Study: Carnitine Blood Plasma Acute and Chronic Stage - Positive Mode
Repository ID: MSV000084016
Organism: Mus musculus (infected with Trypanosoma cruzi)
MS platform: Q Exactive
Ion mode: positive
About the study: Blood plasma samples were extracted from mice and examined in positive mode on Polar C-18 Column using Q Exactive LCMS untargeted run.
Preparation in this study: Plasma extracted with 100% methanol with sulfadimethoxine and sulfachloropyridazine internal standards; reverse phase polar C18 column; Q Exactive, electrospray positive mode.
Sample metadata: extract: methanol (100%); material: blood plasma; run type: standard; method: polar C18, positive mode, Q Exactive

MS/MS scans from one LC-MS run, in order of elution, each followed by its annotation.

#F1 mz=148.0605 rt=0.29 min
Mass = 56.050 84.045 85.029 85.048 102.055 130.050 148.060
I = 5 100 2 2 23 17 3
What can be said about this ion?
Putatively glutamic acid (C5H9NO4, [M+H]+): NC(CCC(=O)O)C(=O)O. Class: Carboxylic acids and derivatives.
Peak formulas, by exact mass: m/z 148.060 C5H10NO4+ precursor; m/z 130.050 C5H8NO3+ loss of H2O; m/z 102.055 C4H8NO2+ loss of CH2O2; m/z 85.029 C4H5O2+ loss of CH5NO2; m/z 84.045 C4H6NO+ loss of CH2O2 + H2O; m/z 56.050 C3H6N+ loss of C2H4O4

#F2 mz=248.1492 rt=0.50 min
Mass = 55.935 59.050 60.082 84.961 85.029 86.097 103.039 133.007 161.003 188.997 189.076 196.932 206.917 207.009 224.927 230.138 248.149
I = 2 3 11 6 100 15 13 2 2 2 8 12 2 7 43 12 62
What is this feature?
[M+H]+ of CAR 4:0;O, C11H21NO5 (rule-based lipid annotation). The places of the oxygens and of any double bond are not determined.
Peak formulas, by exact mass: m/z 248.149 C11H22NO5+ precursor; m/z 230.138 C11H20NO4+ loss of H2O; m/z 189.076 C8H13O5+ loss of C3H9N; m/z 103.039 C4H7O3+; m/z 86.097 C5H12N+; m/z 85.029 C4H5O2+; m/z 60.082 C3H10N+

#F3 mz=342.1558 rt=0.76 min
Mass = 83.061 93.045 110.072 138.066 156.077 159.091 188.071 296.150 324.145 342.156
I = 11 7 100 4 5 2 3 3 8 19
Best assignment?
Level 2: His Trp from METLIN | C17H19N5O3 | [M+H]+ | NC(Cc1c[nH]cn1)C(=O)NC(Cc1c[nH]c2ccccc12)C(=O)O. Belongs to Organic acids and derivatives > Carboxylic acids and derivatives.
Peak formulas, by exact mass: m/z 342.156 C17H20N5O3+ precursor; m/z 324.145 C17H18N5O2+ loss of H2O; m/z 296.150 C16H18N5O+ loss of CH2O2; m/z 188.071 C11H10NO2+; m/z 159.091 C10H11N2+ tryptophan immonium; m/z 156.077 C6H10N3O2+; m/z 138.066 C6H8N3O+; m/z 110.072 C5H8N3+ histidine immonium; m/z 83.061 C4H7N2+

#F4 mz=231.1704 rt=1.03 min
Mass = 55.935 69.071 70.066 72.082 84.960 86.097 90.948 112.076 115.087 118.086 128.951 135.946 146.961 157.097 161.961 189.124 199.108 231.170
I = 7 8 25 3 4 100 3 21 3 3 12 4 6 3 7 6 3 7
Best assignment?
C11H23N2O3+; most likely C11H22N2O3 as [M+H]+. No structure assigned. Likely class: Carboxylic acids and derivatives.
Peak formulas, by exact mass: m/z 231.170 C11H23N2O3+ precursor; m/z 189.124 C8H17N2O3+ loss of C3H6; m/z 112.076 C6H10NO+; m/z 86.097 C5H12N+; m/z 70.066 C4H8N+; m/z 69.071 C5H9+

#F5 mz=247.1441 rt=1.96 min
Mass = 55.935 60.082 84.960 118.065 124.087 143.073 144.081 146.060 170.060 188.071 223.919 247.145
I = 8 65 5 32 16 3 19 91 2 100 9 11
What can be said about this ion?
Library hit: Hypaphorine; C14H18N2O2; [M+H]+; C[N+](C)(C)C(Cc1c[nH]c2ccccc12)C(=O)[O-]. Belongs to Organic acids and derivatives / Carboxylic acids and derivatives.
Peak formulas, by exact mass: m/z 247.145 C14H19N2O2+ precursor; m/z 188.071 C11H10NO2+ loss of C3H9N; m/z 170.060 C11H8NO+ loss of C3H11NO; m/z 146.060 C9H8NO+; m/z 144.081 C10H10N+; m/z 118.065 C8H8N+; m/z 60.082 C3H10N+ protonated trimethylamine

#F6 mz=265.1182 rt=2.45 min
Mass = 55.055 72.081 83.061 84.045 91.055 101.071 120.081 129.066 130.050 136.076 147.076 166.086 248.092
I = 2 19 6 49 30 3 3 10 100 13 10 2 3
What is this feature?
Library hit: Phenylacetylglutamine; C13H16N2O4; [M+H]+; NC(=O)CCC(NC(=O)Cc1ccccc1)C(=O)O. Belongs to Organic acids and derivatives > Carboxylic acids and derivatives.
Peak formulas, by exact mass: m/z 248.092 C13H14NO4+ loss of NH3; m/z 147.076 C5H11N2O3+; m/z 136.076 C8H10NO+; m/z 130.050 C5H8NO3+; m/z 129.066 C5H9N2O2+; m/z 101.071 C4H9N2O+; m/z 91.055 C7H7+ benzyl/tropylium; m/z 84.045 C4H6NO+; m/z 83.061 C4H7N2+

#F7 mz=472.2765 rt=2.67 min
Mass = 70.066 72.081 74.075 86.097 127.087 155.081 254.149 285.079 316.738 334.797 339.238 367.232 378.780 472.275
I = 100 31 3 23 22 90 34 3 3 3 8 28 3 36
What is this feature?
C21H38N5O7+; most likely C21H37N5O7 as [M+H]+. No structure assigned. Likely class: Polypeptides.
Peak formulas, by exact mass: m/z 472.275 C21H38N5O7+ precursor; m/z 155.081 C7H11N2O2+; m/z 127.087 C6H11N2O+; m/z 86.097 C5H12N+; m/z 72.081 C4H10N+; m/z 70.066 C4H8N+
Ranked candidates for C21H37N5O7 [M+H]+: CCC(C)C(NC(=O)C(NC(=O)CNC(=O)C1CCCN1)C(C)C)C(=O)NC(CO)C(=O)O (in silico): 0.10; CC(C)CC(NC(=O)C(NC(=O)CNC(=O)C1CCCN1)C(C)C)C(=O)NC(CO)C(=O)O (in silico): 0.04; other: 0.86

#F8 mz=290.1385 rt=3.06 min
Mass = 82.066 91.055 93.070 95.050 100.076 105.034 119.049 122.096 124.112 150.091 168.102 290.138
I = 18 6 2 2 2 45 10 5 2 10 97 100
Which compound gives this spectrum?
Neutral formula C16H19NO4 ([M+H]+); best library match Benzoylecgonine, SMILES CN1C2CCC1C(C(=O)O)C(OC(=O)c1ccccc1)C2. Compound class: Benzene and substituted derivatives.
Peak formulas, by exact mass: m/z 290.138 C16H20NO4+ precursor; m/z 168.102 C9H14NO2+; m/z 150.091 C9H12NO+; m/z 124.112 C8H14N+; m/z 122.096 C8H12N+; m/z 119.049 C8H7O+; m/z 105.034 C7H5O+ benzoyl; m/z 100.076 C5H10NO+; m/z 93.070 C7H9+; m/z 91.055 C7H7+; m/z 82.066 C5H8N+

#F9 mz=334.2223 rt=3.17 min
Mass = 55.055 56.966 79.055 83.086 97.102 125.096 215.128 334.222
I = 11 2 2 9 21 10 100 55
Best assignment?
Ion formula probably C16H32NO6+. This ion alone may not settle the call.
Peak formulas, by exact mass: m/z 334.222 C16H32NO6+ precursor; m/z 215.128 C11H19O4+; m/z 125.096 C8H13O+; m/z 97.102 C7H13+; m/z 83.086 C6H11+; m/z 55.055 C4H7+

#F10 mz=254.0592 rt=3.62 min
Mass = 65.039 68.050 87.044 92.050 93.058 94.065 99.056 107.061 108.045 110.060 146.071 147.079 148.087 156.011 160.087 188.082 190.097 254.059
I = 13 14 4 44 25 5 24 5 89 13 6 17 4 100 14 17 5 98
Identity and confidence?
C10H12N3O3S+; most likely C10H11N3O3S as [M+H]+. No structure assigned. Likely class: Benzene and substituted derivatives.
Peak formulas, by exact mass: m/z 254.059 C10H12N3O3S+ precursor; m/z 190.097 C10H12N3O+ loss of O2S; m/z 188.082 C10H10N3O+ loss of H2O2S; m/z 160.087 C9H10N3+ loss of CH2O3S; m/z 156.011 C6H6NO2S+ loss of C4H6N2O; m/z 147.079 C8H9N3+•; m/z 146.071 C8H8N3+; m/z 110.060 C6H8NO+; m/z 108.045 C6H6NO+; m/z 107.061 C6H7N2+; m/z 99.056 C4H7N2O+; m/z 94.065 C6H8N+; m/z 93.058 C6H7N+•; m/z 92.050 C6H6N+; m/z 68.050 C4H6N+; m/z 65.039 C5H5+

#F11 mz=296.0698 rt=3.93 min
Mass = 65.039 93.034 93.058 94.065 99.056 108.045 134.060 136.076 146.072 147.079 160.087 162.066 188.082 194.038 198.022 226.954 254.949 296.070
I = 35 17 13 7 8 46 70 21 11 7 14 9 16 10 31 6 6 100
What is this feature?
Putatively Acetyl-sulfamethoxazole (C12H13N3O4S, [M+H]+): CC(=O)Nc1ccc(S(=O)(=O)Nc2cc(C)on2)cc1. (Benzenoids / Benzene and substituted derivatives).
Peak formulas, by exact mass: m/z 296.070 C12H14N3O4S+ precursor; m/z 198.022 C8H8NO3S+ loss of C4H6N2O; m/z 194.038 C8H8N3OS+; m/z 188.082 C10H10N3O+; m/z 162.066 C8H8N3O+; m/z 160.087 C9H10N3+; m/z 147.079 C8H9N3+•; m/z 146.072 C8H8N3+; m/z 136.076 C8H10NO+; m/z 134.060 C8H8NO+; m/z 108.045 C6H6NO+; m/z 99.056 C4H7N2O+; m/z 94.065 C6H8N+; m/z 93.058 C6H7N+•; m/z 93.034 C6H5O+; m/z 65.039 C5H5+

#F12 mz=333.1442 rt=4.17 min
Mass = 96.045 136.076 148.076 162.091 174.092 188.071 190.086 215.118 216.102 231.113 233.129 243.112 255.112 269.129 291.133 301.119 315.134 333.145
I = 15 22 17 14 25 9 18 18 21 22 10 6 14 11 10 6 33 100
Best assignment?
Ion formula probably C17H21N2O5+.
Peak formulas, by exact mass: m/z 333.145 C17H21N2O5+ precursor; m/z 315.134 C17H19N2O4+ loss of H2O; m/z 301.119 C16H17N2O4+ loss of CH4O; m/z 291.133 C15H19N2O4+ loss of C2H2O; m/z 269.129 C16H17N2O2+ loss of CH2O2 + H2O; m/z 233.129 C13H17N2O2+; m/z 231.113 C13H15N2O2+; m/z 216.102 C13H14NO2+; m/z 215.118 C13H15N2O+; m/z 190.086 C11H12NO2+; m/z 188.071 C11H10NO2+; m/z 174.092 C11H12NO+; m/z 162.091 C10H12NO+; m/z 148.076 C9H10NO+; m/z 136.076 C8H10NO+; m/z 96.045 C5H6NO+

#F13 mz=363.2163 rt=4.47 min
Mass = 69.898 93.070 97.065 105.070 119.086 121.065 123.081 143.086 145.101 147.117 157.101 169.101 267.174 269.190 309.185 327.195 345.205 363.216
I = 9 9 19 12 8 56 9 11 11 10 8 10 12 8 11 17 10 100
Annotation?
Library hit: Hydrocortisone; C21H30O5; [M+H]+; CC12CCC(=O)C=C1CCC1C2C(O)CC2(C)C1CCC2(O)C(=O)CO. (Lipids and lipid-like molecules / Steroids and steroid derivatives).
Peak formulas, by exact mass: m/z 363.216 C21H31O5+ precursor; m/z 309.185 C21H25O2+ loss of 3 H2O; m/z 269.190 C19H25O+ loss of C2H6O4; m/z 267.174 C19H23O+ loss of C2H8O4; m/z 169.101 C13H13+; m/z 157.101 C12H13+; m/z 147.117 C11H15+; m/z 145.101 C11H13+; m/z 143.086 C11H11+; m/z 123.081 C8H11O+; m/z 121.065 C8H9O+; m/z 119.086 C9H11+; m/z 105.070 C8H9+; m/z 97.065 C6H9O+; m/z 93.070 C7H9+

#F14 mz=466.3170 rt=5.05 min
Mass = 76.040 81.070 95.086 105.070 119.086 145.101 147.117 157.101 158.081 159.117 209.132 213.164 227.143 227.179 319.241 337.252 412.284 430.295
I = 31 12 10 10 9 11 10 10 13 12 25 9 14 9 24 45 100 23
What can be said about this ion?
Level 2: glycocholic acid | C26H43NO6 | [M+H]+ | CC(CCC(=O)NCC(=O)O)C1CCC2C3C(O)CC4CC(O)CCC4(C)C3CC(O)C12C. Compound class: Lipids and lipid-like molecules > Steroids and steroid derivatives.
Peak formulas, by exact mass: m/z 430.295 C26H40NO4+ loss of 2 H2O; m/z 412.284 C23H40O6+•; m/z 337.252 C24H33O+; m/z 227.179 C17H23+; m/z 227.143 C16H19O+; m/z 213.164 C16H21+; m/z 209.132 C16H17+; m/z 159.117 C12H15+; m/z 158.081 C7H12NO3+; m/z 157.101 C12H13+; m/z 147.117 C11H15+; m/z 145.101 C11H13+; m/z 119.086 C9H11+; m/z 105.070 C8H9+; m/z 95.086 C7H11+; m/z 81.070 C6H9+; m/z 76.040 C2H6NO2+

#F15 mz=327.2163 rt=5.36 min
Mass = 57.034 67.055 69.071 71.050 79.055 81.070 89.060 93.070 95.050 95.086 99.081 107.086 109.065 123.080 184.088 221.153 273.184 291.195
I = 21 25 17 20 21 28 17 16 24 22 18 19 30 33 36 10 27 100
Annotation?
Ion formula C18H31O5+; adduct and structure open.
Peak formulas, by exact mass: m/z 291.195 C18H27O3+ loss of 2 H2O; m/z 123.080 C8H11O+; m/z 109.065 C7H9O+; m/z 107.086 C8H11+; m/z 99.081 C6H11O+; m/z 95.086 C7H11+; m/z 95.050 C6H7O+; m/z 93.070 C7H9+; m/z 81.070 C6H9+; m/z 79.055 C6H7+; m/z 71.050 C4H7O+; m/z 69.071 C5H9+; m/z 67.055 C5H7+; m/z 57.034 C3H5O+

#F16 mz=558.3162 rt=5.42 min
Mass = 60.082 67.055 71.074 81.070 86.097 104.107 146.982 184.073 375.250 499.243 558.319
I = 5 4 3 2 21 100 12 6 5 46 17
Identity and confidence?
C26H50NNaO8P+; most likely C26H50NO8P as [M+Na]+. No structure assigned. Likely class: Glycerophospholipids.
Peak formulas, by exact mass: m/z 558.319 C26H50NNaO8P+ precursor; m/z 499.243 C23H41NaO8P+ loss of C3H9N; m/z 375.250 C21H36NaO4+; m/z 146.982 C2H5NaO4P+; m/z 104.107 C5H14NO+; m/z 86.097 C5H12N+; m/z 67.055 C5H7+; m/z 60.082 C3H10N+

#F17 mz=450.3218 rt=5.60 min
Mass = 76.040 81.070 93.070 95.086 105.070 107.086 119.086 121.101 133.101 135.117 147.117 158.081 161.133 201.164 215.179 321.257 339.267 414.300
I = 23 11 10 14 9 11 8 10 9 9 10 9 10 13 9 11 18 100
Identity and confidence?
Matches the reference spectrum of Glycoursodeoxycholic acid. Formula C26H43NO5, ion [M+H]+, structure CC(CCC(=O)NCC(=O)O)C1CCC2C3C(O)CC4CC(O)CCC4(C)C3CCC12C. Alternative with the same formula: glycodeoxycholic acid (CC(CCC(=O)NCC(=O)O)C1CCC2C3CCC4CC(O)CCC4(C)C3CC(O)C12C). Belongs to Lipids and lipid-like molecules / Steroids and steroid derivatives.
Peak formulas, by exact mass: m/z 414.300 C26H40NO3+ loss of 2 H2O; m/z 215.179 C16H23+; m/z 201.164 C15H21+; m/z 161.133 C12H17+; m/z 158.081 C7H12NO3+; m/z 147.117 C11H15+; m/z 135.117 C10H15+; m/z 133.101 C10H13+; m/z 121.101 C9H13+; m/z 119.086 C9H11+; m/z 107.086 C8H11+; m/z 105.070 C8H9+; m/z 95.086 C7H11+; m/z 93.070 C7H9+; m/z 81.070 C6H9+; m/z 76.040 C2H6NO2+

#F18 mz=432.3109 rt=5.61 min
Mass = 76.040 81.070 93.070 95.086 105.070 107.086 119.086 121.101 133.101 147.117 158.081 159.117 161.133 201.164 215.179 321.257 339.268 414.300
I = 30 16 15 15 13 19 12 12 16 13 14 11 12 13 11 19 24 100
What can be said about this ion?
Level 2: Glycoursodeoxycholic acid | C26H43NO5 | [M+H-H2O]+ | CC(CCC(=O)NCC(=O)O)C1CCC2C3C(O)CC4CC(O)CCC4(C)C3CCC12C. Class: Lipids and lipid-like molecules / Steroids and steroid derivatives.
Peak formulas, by exact mass: m/z 414.300 C26H40NO3+ loss of H2O; m/z 339.268 C24H35O+ loss of C2H7NO3; m/z 321.257 C24H33+; m/z 215.179 C16H23+; m/z 201.164 C15H21+; m/z 161.133 C12H17+; m/z 159.117 C12H15+; m/z 158.081 C7H12NO3+; m/z 147.117 C11H15+; m/z 133.101 C10H13+; m/z 121.101 C9H13+; m/z 119.086 C9H11+; m/z 107.086 C8H11+; m/z 105.070 C8H9+; m/z 95.086 C7H11+; m/z 93.070 C7H9+; m/z 81.070 C6H9+; m/z 76.040 C2H6NO2+

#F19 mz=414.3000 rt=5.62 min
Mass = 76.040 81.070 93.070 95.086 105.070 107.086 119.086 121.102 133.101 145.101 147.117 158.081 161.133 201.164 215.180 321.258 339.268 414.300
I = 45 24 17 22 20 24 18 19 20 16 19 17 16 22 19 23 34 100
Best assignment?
Ion formula C26H40NO3+; adduct and structure open. Likely class: Steroids and steroid derivatives. May be an in-source fragment of F17.
Peak formulas, by exact mass: m/z 414.300 C26H40NO3+ precursor; m/z 339.268 C24H35O+ loss of C2H5NO2; m/z 321.258 C24H33+ loss of C2H7NO3; m/z 215.180 C16H23+; m/z 201.164 C15H21+; m/z 161.133 C12H17+; m/z 158.081 C7H12NO3+; m/z 147.117 C11H15+; m/z 145.101 C11H13+; m/z 133.101 C10H13+; m/z 121.102 C9H13+; m/z 119.086 C9H11+; m/z 107.086 C8H11+; m/z 105.070 C8H9+; m/z 95.086 C7H11+; m/z 93.070 C7H9+; m/z 81.070 C6H9+; m/z 76.040 C2H6NO2+

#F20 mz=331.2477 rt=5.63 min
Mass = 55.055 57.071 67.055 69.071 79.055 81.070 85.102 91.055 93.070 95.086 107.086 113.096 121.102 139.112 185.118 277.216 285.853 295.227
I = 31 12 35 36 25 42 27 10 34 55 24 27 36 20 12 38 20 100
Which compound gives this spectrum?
C18H35O5+; most likely C18H34O5 as [M+H]+. No structure assigned.
Peak formulas, by exact mass: m/z 295.227 C18H31O3+ loss of 2 H2O; m/z 277.216 C18H29O2+ loss of 3 H2O; m/z 185.118 C10H17O3+; m/z 139.112 C9H15O+; m/z 121.102 C9H13+; m/z 113.096 C7H13O+; m/z 107.086 C8H11+; m/z 95.086 C7H11+; m/z 93.070 C7H9+; m/z 91.055 C7H7+; m/z 85.102 C6H13+; m/z 81.070 C6H9+; m/z 79.055 C6H7+; m/z 69.071 C5H9+; m/z 67.055 C5H7+; m/z 57.071 C4H9+; m/z 55.055 C4H7+

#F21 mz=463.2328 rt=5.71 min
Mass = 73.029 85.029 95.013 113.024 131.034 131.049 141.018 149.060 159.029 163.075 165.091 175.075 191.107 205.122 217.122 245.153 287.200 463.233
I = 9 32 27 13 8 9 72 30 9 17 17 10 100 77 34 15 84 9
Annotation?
Ion formula C25H35O8+; adduct and structure open.
Peak formulas, by exact mass: m/z 463.233 C25H35O8+ precursor; m/z 287.200 C19H27O2+; m/z 245.153 C16H21O2+; m/z 217.122 C14H17O2+; m/z 205.122 C13H17O2+; m/z 191.107 C12H15O2+; m/z 175.075 C11H11O2+; m/z 165.091 C10H13O2+; m/z 163.075 C10H11O2+; m/z 159.029 C6H7O5+; m/z 149.060 C9H9O2+; m/z 141.018 C6H5O4+; m/z 131.049 C9H7O+; m/z 131.034 C5H7O4+; m/z 113.024 C5H5O3+; m/z 95.013 C5H3O2+; m/z 85.029 C4H5O2+; m/z 73.029 C3H5O2+

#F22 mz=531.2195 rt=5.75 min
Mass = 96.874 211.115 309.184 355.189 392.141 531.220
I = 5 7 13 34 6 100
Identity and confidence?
Ion formula C26H36NaO10+; adduct and structure open.
Peak formulas, by exact mass: m/z 531.220 C26H36NaO10+ precursor; m/z 355.189 C20H28NaO4+; m/z 309.184 C19H26NaO2+

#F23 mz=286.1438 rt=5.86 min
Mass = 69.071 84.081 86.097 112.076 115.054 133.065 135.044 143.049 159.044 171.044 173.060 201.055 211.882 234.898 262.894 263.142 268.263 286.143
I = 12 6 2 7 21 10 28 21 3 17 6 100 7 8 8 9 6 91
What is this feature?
Putatively Piperine (C17H19NO3, [M+H]+): O=C(C=CC=Cc1ccc2c(c1)OCO2)N1CCCCC1 No standard was run, so an isomer is possible. (Alkaloids and derivatives).
Peak formulas, by exact mass: m/z 286.143 C17H20NO3+ precursor; m/z 201.055 C12H9O3+ loss of C5H11N; m/z 173.060 C11H9O2+; m/z 171.044 C11H7O2+; m/z 159.044 C10H7O2+; m/z 143.049 C10H7O+; m/z 135.044 C8H7O2+; m/z 115.054 C9H7+; m/z 112.076 C6H10NO+; m/z 86.097 C5H12N+; m/z 84.081 C5H10N+ tetrahydropyridinium (piperidine type); m/z 69.071 C5H9+

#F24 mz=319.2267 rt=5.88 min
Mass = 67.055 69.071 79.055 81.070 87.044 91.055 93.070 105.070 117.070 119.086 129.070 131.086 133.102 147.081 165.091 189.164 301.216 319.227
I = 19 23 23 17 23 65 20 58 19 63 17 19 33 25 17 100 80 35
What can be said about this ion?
Ion formula C20H31O3+; adduct and structure open.
Peak formulas, by exact mass: m/z 319.227 C20H31O3+ precursor; m/z 301.216 C20H29O2+ loss of H2O; m/z 189.164 C14H21+; m/z 165.091 C10H13O2+; m/z 147.081 C10H11O+; m/z 133.102 C10H13+; m/z 131.086 C10H11+; m/z 129.070 C10H9+; m/z 119.086 C9H11+; m/z 117.070 C9H9+; m/z 105.070 C8H9+; m/z 93.070 C7H9+; m/z 91.055 C7H7+; m/z 87.044 C4H7O2+; m/z 81.070 C6H9+; m/z 79.055 C6H7+; m/z 69.071 C5H9+; m/z 67.055 C5H7+

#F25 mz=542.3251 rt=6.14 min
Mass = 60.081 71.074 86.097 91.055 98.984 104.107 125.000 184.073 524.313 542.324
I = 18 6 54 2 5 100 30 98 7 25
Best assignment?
Fragments are those of a lysophosphatidylcholine. Mass fits LPC 20:5, C28H48NO7P, as [M+H]+.
Peak formulas, by exact mass: m/z 542.324 C28H49NO7P+ precursor; m/z 524.313 C28H47NO6P+ loss of H2O; m/z 184.073 C5H15NO4P+; m/z 125.000 C2H6O4P+; m/z 104.107 C5H14NO+; m/z 98.984 H4O4P+; m/z 86.097 C5H12N+; m/z 60.081 C3H10N+

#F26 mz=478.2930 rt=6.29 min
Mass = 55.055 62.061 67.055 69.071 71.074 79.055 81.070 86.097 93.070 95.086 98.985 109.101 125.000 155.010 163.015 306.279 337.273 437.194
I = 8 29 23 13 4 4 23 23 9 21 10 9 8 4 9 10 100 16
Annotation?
Fragments are those of a lysophosphatidylethanolamine. Mass fits LPE 18:2, C23H44NO7P, as [M+H]+.
Peak formulas, by exact mass: m/z 337.273 C21H37O3+; m/z 306.279 C20H36NO+; m/z 163.015 C5H8O4P+; m/z 109.101 C8H13+; m/z 98.985 H4O4P+; m/z 95.086 C7H11+; m/z 93.070 C7H9+; m/z 81.070 C6H9+; m/z 79.055 C6H7+; m/z 69.071 C5H9+; m/z 67.055 C5H7+; m/z 62.061 C2H8NO+; m/z 55.055 C4H7+

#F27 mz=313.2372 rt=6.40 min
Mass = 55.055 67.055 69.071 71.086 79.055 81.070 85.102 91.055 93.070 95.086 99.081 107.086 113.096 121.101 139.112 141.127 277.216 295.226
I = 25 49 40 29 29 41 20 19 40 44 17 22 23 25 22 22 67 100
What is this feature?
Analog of FA 18:3;O; mass difference +18.0106, +H2O. That gives C18H33O4+. Likely change: water added: a hydrated form, or a less dehydrated ion of the same compound. The formula is firmer than the structure.
Peak formulas, by exact mass: m/z 295.226 C18H31O3+ loss of H2O; m/z 277.216 C18H29O2+ loss of 2 H2O; m/z 141.127 C9H17O+; m/z 139.112 C9H15O+; m/z 121.101 C9H13+; m/z 113.096 C7H13O+; m/z 107.086 C8H11+; m/z 99.081 C6H11O+; m/z 95.086 C7H11+; m/z 93.070 C7H9+; m/z 91.055 C7H7+; m/z 85.102 C6H13+; m/z 81.070 C6H9+; m/z 79.055 C6H7+; m/z 71.086 C5H11+; m/z 69.071 C5H9+; m/z 67.055 C5H7+; m/z 55.055 C4H7+

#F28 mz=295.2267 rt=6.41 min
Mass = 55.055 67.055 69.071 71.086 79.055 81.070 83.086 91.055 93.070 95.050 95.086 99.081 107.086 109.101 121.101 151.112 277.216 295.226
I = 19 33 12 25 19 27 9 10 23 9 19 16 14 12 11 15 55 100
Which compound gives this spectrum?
Ion formula C18H31O3+; adduct and structure open.
Peak formulas, by exact mass: m/z 295.226 C18H31O3+ precursor; m/z 277.216 C18H29O2+ loss of H2O; m/z 151.112 C10H15O+; m/z 121.101 C9H13+; m/z 109.101 C8H13+; m/z 107.086 C8H11+; m/z 99.081 C6H11O+; m/z 95.086 C7H11+; m/z 95.050 C6H7O+; m/z 93.070 C7H9+; m/z 91.055 C7H7+; m/z 83.086 C6H11+; m/z 81.070 C6H9+; m/z 79.055 C6H7+; m/z 71.086 C5H11+; m/z 69.071 C5H9+; m/z 67.055 C5H7+; m/z 55.055 C4H7+

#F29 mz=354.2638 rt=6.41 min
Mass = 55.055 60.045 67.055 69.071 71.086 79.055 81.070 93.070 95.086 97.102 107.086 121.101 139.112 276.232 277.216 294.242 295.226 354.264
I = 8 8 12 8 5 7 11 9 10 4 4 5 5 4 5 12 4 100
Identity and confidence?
Ion formula C20H36NO4+; adduct and structure open.
Peak formulas, by exact mass: m/z 354.264 C20H36NO4+ precursor; m/z 295.226 C18H31O3+ loss of C2H5NO; m/z 294.242 C18H32NO2+ loss of C2H4O2; m/z 277.216 C18H29O2+ loss of C2H7NO2; m/z 276.232 C18H30NO+ loss of C2H6O3; m/z 139.112 C9H15O+; m/z 121.101 C9H13+; m/z 107.086 C8H11+; m/z 97.102 C7H13+; m/z 95.086 C7H11+; m/z 93.070 C7H9+; m/z 81.070 C6H9+; m/z 79.055 C6H7+; m/z 71.086 C5H11+; m/z 69.071 C5H9+; m/z 67.055 C5H7+; m/z 60.045 C2H6NO+; m/z 55.055 C4H7+
